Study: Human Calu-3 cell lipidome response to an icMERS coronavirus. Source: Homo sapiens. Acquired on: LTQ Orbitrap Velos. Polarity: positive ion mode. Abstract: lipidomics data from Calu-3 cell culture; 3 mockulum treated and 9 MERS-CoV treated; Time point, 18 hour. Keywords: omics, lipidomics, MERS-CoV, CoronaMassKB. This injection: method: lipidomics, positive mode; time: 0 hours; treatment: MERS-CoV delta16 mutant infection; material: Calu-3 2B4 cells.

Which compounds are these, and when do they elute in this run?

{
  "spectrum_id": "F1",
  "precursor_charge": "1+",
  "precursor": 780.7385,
  "peakList": [[389.348,3.1],[392.386,8.2,"C26H50NO+"],[393.396,2.2],[420.409,7.1],[481.514,43.6],[495.545,17.4],[507.511,100.0,"C34H67O2+"],[508.936,5.6],[509.556,59.0],[521.590,14.0],[523.604,7.8],[535.531,98.6],[537.585,7.6],[549.633,5.0,"C39H81+"],[563.579,27.2],[577.634,5.6],[597.601,5.1],[639.733,11.3],[720.530,2.6],[721.628,19.1],[722.731,4.9],[737.625,3.9],[744.922,2.7],[745.716,8.9],[761.918,8.0],[762.837,33.1],[763.739,55.8]]
}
Ion formula C49H98NO5+; adduct and structure open. Estimated probability 0.91. Eluted at 4263 s.

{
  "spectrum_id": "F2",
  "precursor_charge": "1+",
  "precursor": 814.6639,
  "peakList": [[95.085,5.5,"C7H11+"],[97.101,4.0],[109.101,4.8,"C8H13+"],[111.117,2.3],[121.101,3.3],[123.117,2.4],[125.000,3.2],[135.116,4.2,"C10H15+"],[149.132,2.7],[184.073,99.3,"C5H15NO4P+"],[185.077,4.3],[207.998,3.9],[265.252,3.1],[294.315,4.1,"C20H40N+"],[313.273,2.4],[339.289,100.0,"C21H39O3+"],[341.304,4.1,"C21H41O3+"],[349.345,3.0],[364.261,2.5],[367.320,11.1,"C23H43O3+"],[378.409,7.6,"C26H52N+"],[392.292,9.2,"C20H43NO4P+"],[395.351,19.8,"C25H47O3+"],[420.323,3.6],[423.382,58.4,"C27H51O3+"],[425.398,6.3,"C27H53O3+"],[451.414,15.4,"C29H55O3+"],[476.385,18.6,"C26H55NO4P+"]]
}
Ion formula C47H93NO7P+; adduct and structure open. Likely class: Glycerophospholipids. Estimated probability 0.97. Eluted at 4029 s.

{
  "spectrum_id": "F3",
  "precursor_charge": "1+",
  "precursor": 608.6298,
  "peakList": [[97.101,3.3],[111.116,2.2],[268.299,100.0,"C18H38N+"],[269.302,55.2],[286.310,16.7,"C18H40NO+"],[287.313,9.1],[340.357,28.7,"C22H46NO+"],[341.360,22.0],[590.621,19.8,"C40H80NO+"],[591.625,67.7]]
}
Ion C40H82NO2+, likely [M+H]+ of C40H81NO2; structure open. Estimated probability 0.98. Eluted at 3937 s.
Candidates for C40H81NO2 [M+H]+, with the chance of each: 0.22 N-[(2S,3R)-3-hydroxyoctadecan-2-yl]docosanamide, CCCCCCCCCCCCCCCCCCCCCC(=O)NC(C)C(O)CCCCCCCCCCCCCCC; 0.03 CCCCCCCCCCCCCCCCCCCCCC(=O)NC(CO)CCCCCCCCCCCCCCCC (in silico); 0.75 not listed

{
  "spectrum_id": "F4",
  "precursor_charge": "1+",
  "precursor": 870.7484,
  "peakList": [[91.054,21.4,"C7H7+"],[93.069,17.4,"C7H9+"],[95.085,54.5,"C7H11+"],[105.069,22.8,"C8H9+"],[109.101,38.0,"C8H13+"],[117.069,20.9,"C9H9+"],[119.085,28.8,"C9H11+"],[121.101,21.5,"C9H13+"],[123.116,22.0,"C9H15+"],[131.085,32.5,"C10H11+"],[133.101,27.3,"C10H13+"],[135.116,16.8,"C10H15+"],[145.101,23.2,"C11H13+"],[159.117,19.4,"C12H15+"],[184.073,68.8],[201.163,27.9,"C15H21+"],[203.179,24.6,"C15H23+"],[211.205,20.2,"C14H27O+"],[285.241,28.0,"C17H33O3+"],[313.251,34.7,"C22H33O+"],[523.470,100.0,"C33H63O4+"],[524.474,51.2],[549.486,50.5,"C35H65O4+"],[550.490,32.9],[597.486,62.6,"C39H65O4+"],[598.490,41.4],[625.517,62.5,"C41H69O4+"],[626.520,43.2]]
}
triacylglycerol; TG 52:5; C55H96O6; [M+NH4]+. Only the total of carbons and double bonds is known. Eluted at 4179 s.

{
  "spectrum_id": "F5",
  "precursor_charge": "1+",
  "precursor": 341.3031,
  "peakList": [[93.069,0.6,"C7H9+"],[95.085,14.3,"C7H11+"],[97.101,6.8,"C7H13+"],[103.075,1.9,"C5H11O2+"],[107.085,0.7,"C8H11+"],[109.101,10.5,"C8H13+"],[111.116,3.7,"C8H15+"],[117.091,0.5],[121.101,1.1,"C9H13+"],[122.104,0.6],[123.116,5.5,"C9H15+"],[125.132,0.6,"C9H17+"],[135.117,1.5,"C10H15+"],[136.120,0.6],[137.132,2.0,"C10H17+"],[145.121,0.6,"C8H17O2+"],[149.133,1.0,"C11H17+"],[151.148,1.0,"C11H19+"],[173.153,0.7,"C10H21O2+"],[187.169,0.7,"C11H23O2+"],[215.199,0.6,"C13H27O2+"],[249.258,0.8,"C18H33+"],[267.268,2.5,"C18H35O+"],[285.278,11.8,"C18H37O2+"],[324.986,2.8],[341.304,100.0,"C21H41O3+ precursor"]]
}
Ion formula C21H41O3+; adduct and structure open. Likely class: Glycerolipids. Estimated probability 1.00. Eluted at 3826 s.

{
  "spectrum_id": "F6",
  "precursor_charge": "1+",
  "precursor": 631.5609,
  "peakList": [[93.069,19.5,"C7H9+"],[95.085,100.0,"C7H11+"],[97.064,3.8],[97.101,60.4,"C7H13+"],[99.080,4.2,"C6H11O+"],[107.085,20.4,"C8H11+"],[109.101,72.7,"C8H13+"],[111.080,6.0,"C7H11O+"],[111.116,27.7,"C8H15+"],[113.096,5.2,"C7H13O+"],[121.101,62.3,"C9H13+"],[123.116,32.2,"C9H15+"],[125.132,5.5,"C9H17+"],[135.116,61.9,"C10H15+"],[137.132,13.9,"C10H17+"],[139.112,6.1,"C9H15O+"],[149.132,32.6,"C11H17+"],[151.148,8.8,"C11H19+"],[153.127,5.3,"C10H17O+"],[163.148,13.5,"C12H19+"],[165.163,7.4,"C12H21+"],[177.163,6.1,"C13H21+"],[179.179,3.7],[247.241,13.3,"C18H31+"],[265.252,25.1,"C18H33O+"],[275.273,11.0,"C20H35+"],[293.283,23.3,"C20H37O+"],[631.565,82.0,"C41H75O4+ precursor"]]
}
Ion formula C41H75O4+; adduct and structure open. Likely class: Glycerolipids. Estimated probability 0.99. Eluted at 4320 s.

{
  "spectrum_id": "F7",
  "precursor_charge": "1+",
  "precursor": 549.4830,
  "peakList": [[93.069,8.3,"C7H9+"],[95.085,62.3,"C7H11+"],[97.064,4.0,"C6H9O+"],[97.101,27.0,"C7H13+"],[99.080,2.9,"C6H11O+"],[107.085,9.4,"C8H11+"],[109.101,42.7,"C8H13+"],[111.080,4.4,"C7H11O+"],[111.116,14.8,"C8H15+"],[121.101,32.7,"C9H13+"],[123.116,25.6,"C9H15+"],[125.096,3.5,"C8H13O+"],[125.132,3.1,"C9H17+"],[135.116,33.4,"C10H15+"],[137.132,17.9,"C10H17+"],[139.111,4.9,"C9H15O+"],[149.132,13.0,"C11H17+"],[151.148,6.8,"C11H19+"],[163.148,5.9,"C12H19+"],[165.163,2.9,"C12H21+"],[211.205,8.9,"C14H27O+"],[219.210,11.0,"C16H27+"],[237.221,11.4,"C16H29O+"],[239.236,7.8,"C16H31O+"],[247.241,4.4,"C18H31+"],[265.252,8.8,"C18H33O+"],[313.273,5.3,"C19H37O3+"],[549.486,100.0,"C35H65O4+ precursor"]]
}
Ion C35H65O4+, likely [M+H-H2O]+ of C35H66O5; structure open. Likely class: Glycerolipids. Estimated probability 0.92. Eluted at 4250 s.

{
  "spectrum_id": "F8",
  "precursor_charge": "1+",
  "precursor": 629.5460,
  "peakList": [[95.085,5.7,"C7H11+"],[109.101,4.9,"C8H13+"],[119.085,4.3,"C9H11+"],[121.101,5.9,"C9H13+"],[131.085,7.2,"C10H11+"],[133.101,6.2,"C10H13+"],[135.116,5.7,"C10H15+"],[145.101,7.1,"C11H13+"],[147.117,4.8,"C11H15+"],[159.117,8.7,"C12H15+"],[161.132,6.0,"C12H17+"],[173.132,8.5,"C13H17+"],[175.148,5.7,"C13H19+"],[187.148,8.3,"C14H19+"],[189.163,4.7,"C14H21+"],[199.148,4.4,"C15H19+"],[201.163,21.1,"C15H21+"],[203.179,6.0,"C15H23+"],[213.163,5.6,"C16H21+"],[215.179,19.2,"C16H23+"],[229.195,6.4,"C17H25+"],[285.257,4.1,"C21H33+"],[295.241,19.8,"C22H31+"],[313.252,100.0,"C22H33O+"],[331.262,10.1,"C22H35O2+"],[387.289,27.2,"C25H39O3+"],[389.304,5.8,"C25H41O3+"],[629.546,50.4,"C41H73O4+ precursor"]]
}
Ion formula C41H73O4+; adduct and structure open. Likely class: Glycerolipids. Estimated probability 1.00. Eluted at 3721 s.

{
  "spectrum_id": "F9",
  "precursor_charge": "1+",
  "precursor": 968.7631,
  "peakList": [[91.054,39.4,"C7H7+"],[93.069,22.3,"C7H9+"],[95.085,37.3,"C7H11+"],[105.069,29.1,"C8H9+"],[107.085,16.1,"C8H11+"],[109.101,27.2,"C8H13+"],[117.070,33.0,"C9H9+"],[119.085,34.9,"C9H11+"],[121.101,16.5,"C9H13+"],[123.117,12.6,"C9H15+"],[129.070,19.9,"C10H9+"],[131.085,41.8,"C10H11+"],[133.101,23.9,"C10H13+"],[143.085,19.6,"C11H11+"],[145.101,28.5,"C11H13+"],[147.117,13.9,"C11H15+"],[157.101,15.1,"C12H13+"],[159.117,19.7,"C12H15+"],[161.132,10.2,"C12H17+"],[169.101,11.1,"C13H13+"],[171.117,18.5,"C13H15+"],[173.132,12.4,"C13H17+"],[185.132,12.0,"C14H17+"],[201.163,14.8,"C15H21+"],[293.226,12.0,"C22H29+"],[313.273,20.4,"C19H37O3+"],[623.501,100.0,"C41H67O4+"],[695.501,13.8,"C47H67O4+"]]
}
Level 3: TG 60:12 | C63H98O6 | [M+NH4]+. Only the total of carbons and double bonds is known. Eluted at 4150 s.

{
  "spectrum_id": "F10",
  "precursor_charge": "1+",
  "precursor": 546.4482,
  "peakList": [[179.031,3.7],[259.055,3.1],[313.214,3.5],[428.385,2.9],[430.266,3.0],[446.727,4.2],[447.458,17.8],[458.463,3.5],[459.467,3.3],[461.249,17.2],[462.227,8.0],[465.239,5.7],[472.572,3.3],[475.506,3.3],[483.460,2.9],[486.319,10.5],[487.216,9.8],[488.330,15.5],[489.190,9.2],[502.601,3.2],[504.582,3.5],[505.476,3.8],[510.260,4.1],[511.290,7.1],[516.596,3.7],[528.437,33.3,"C34H58NO3+"],[529.423,100.0,"C34H57O4+"],[530.528,3.1]]
}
Ion formula C34H60NO4+; adduct and structure open. Estimated probability 0.97. Eluted at 4857 s.

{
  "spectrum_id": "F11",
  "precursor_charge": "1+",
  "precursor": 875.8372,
  "peakList": [[95.085,11.8,"C7H11+"],[97.101,39.9,"C7H13+"],[103.075,6.8,"C5H11O2+"],[109.101,9.8,"C8H13+"],[111.116,22.3,"C8H15+"],[117.091,3.3],[121.101,3.1],[123.116,6.1,"C9H15+"],[125.132,6.8,"C9H17+"],[135.116,3.5],[149.131,2.4],[173.153,2.3],[184.073,15.5,"C9H12O4+•"],[201.184,2.1],[229.215,38.7,"C14H29O2+"],[239.236,5.3,"C16H31O+"],[257.247,100.0,"C16H33O2+"],[265.252,3.2],[285.278,11.2,"C18H37O2+"],[297.278,2.5],[313.274,3.6],[313.308,8.8,"C20H41O2+"],[523.470,4.1,"C33H63O4+"],[551.503,3.3],[576.509,2.1],[619.600,9.2,"C41H79O3+"]]
}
Ion C57H111O5+, likely [M+H]+ of C57H110O5; structure open. Likely class: Glycerolipids. Estimated probability 0.94. Eluted at 4418 s.

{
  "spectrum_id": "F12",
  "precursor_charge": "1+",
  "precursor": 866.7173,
  "peakList": [[91.054,48.2,"C7H7+"],[93.069,41.3,"C7H9+"],[95.085,89.7,"C7H11+"],[97.101,28.4,"C7H13+"],[105.069,32.5,"C8H9+"],[107.085,25.8,"C8H11+"],[109.101,61.3,"C8H13+"],[111.116,15.4,"C8H15+"],[117.069,31.4,"C9H9+"],[119.085,30.7,"C9H11+"],[121.101,61.7,"C9H13+"],[123.116,30.0,"C9H15+"],[129.069,20.9,"C10H9+"],[131.085,50.8,"C10H11+"],[133.101,26.3,"C10H13+"],[135.116,44.7,"C10H15+"],[143.085,17.8,"C11H11+"],[145.101,28.7,"C11H13+"],[146.981,42.8],[149.132,19.8,"C11H17+"],[157.101,17.4,"C12H13+"],[159.116,18.0,"C12H15+"],[171.117,17.5,"C13H15+"],[184.073,100.0],[185.132,16.4,"C14H17+"],[258.964,18.7],[521.455,77.0,"C33H61O4+"],[683.648,26.3,"C50H83+"]]
}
Level 3: TG 52:7 | C55H92O6 | [M+NH4]+. Only the total of carbons and double bonds is known. Eluted at 4110 s.

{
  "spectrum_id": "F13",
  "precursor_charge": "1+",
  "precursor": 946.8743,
  "peakList": [[95.085,40.1,"C7H11+"],[97.101,22.8,"C7H13+"],[109.101,30.6,"C8H13+"],[111.116,14.2,"C8H15+"],[121.101,17.0,"C9H13+"],[123.117,18.4,"C9H15+"],[135.117,18.2,"C10H15+"],[265.252,20.7,"C18H33O+"],[563.502,23.2,"C36H67O4+"],[577.518,35.7,"C37H69O4+"],[578.522,19.5],[591.533,25.3,"C38H71O4+"],[605.550,23.9,"C39H73O4+"],[606.552,14.4],[617.550,16.3,"C40H73O4+"],[619.564,21.3,"C40H75O4+"],[620.568,12.3],[633.581,26.6,"C41H77O4+"],[634.584,17.9],[645.581,39.5,"C42H77O4+"],[646.584,26.9],[647.596,100.0,"C42H79O4+"],[648.600,66.5],[659.597,12.4,"C43H79O4+"],[661.614,20.2,"C43H81O4+"],[662.617,13.9],[673.612,51.9,"C44H81O4+"],[674.616,33.9,"C44H82O4+•"]]
}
Level 3: TG 57:2 | C60H112O6 | [M+NH4]+. Sum composition; the individual chains are not resolved. Eluted at 4376 s.

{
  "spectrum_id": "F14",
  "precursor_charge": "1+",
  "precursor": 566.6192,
  "peakList": [[254.284,2.3,"C17H36N+"],[282.314,1.4,"C19H40N+"],[296.330,1.3,"C20H42N+"],[300.325,2.0,"C19H42NO+"],[310.346,1.0,"C21H44N+"],[324.362,1.1,"C22H46N+"],[352.393,2.4,"C24H50N+"],[548.611,3.7,"C38H78N+"],[549.615,0.7],[566.621,100.0,"C38H80NO+ precursor"]]
}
Ion C38H80NO+, likely [M+H]+ of C38H79NO; structure open. Estimated probability 0.95. Eluted at 4129 s.

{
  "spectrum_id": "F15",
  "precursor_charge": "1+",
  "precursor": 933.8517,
  "peakList": [[95.085,27.1,"C7H11+"],[96.088,8.0],[97.101,12.8,"C7H13+"],[109.101,17.5,"C8H13+"],[110.104,7.3],[111.117,8.1,"C8H15+"],[121.101,13.6,"C9H13+"],[123.117,9.4,"C9H15+"],[135.117,14.1,"C10H15+"],[136.120,6.8],[149.132,7.4,"C11H17+"],[265.252,13.6,"C18H33O+"],[266.255,14.7],[294.286,6.7],[579.525,6.9],[603.531,7.3],[604.537,32.8],[605.540,50.4],[606.544,37.5],[607.558,15.6],[608.558,8.5],[631.559,21.1,"C36H75N2O6+"],[632.566,57.4],[633.571,100.0],[634.575,81.2],[649.516,17.2],[659.587,8.4],[660.591,8.5]]
}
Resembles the [M+NH4]+ spectrum of TG 54:2 (m/z 904.8328); the precursor differs by +CH3N. Ion C58H113N2O6+, neutral C58H109NO6. The scaffold is a hypothesis. Eluted at 4325 s.
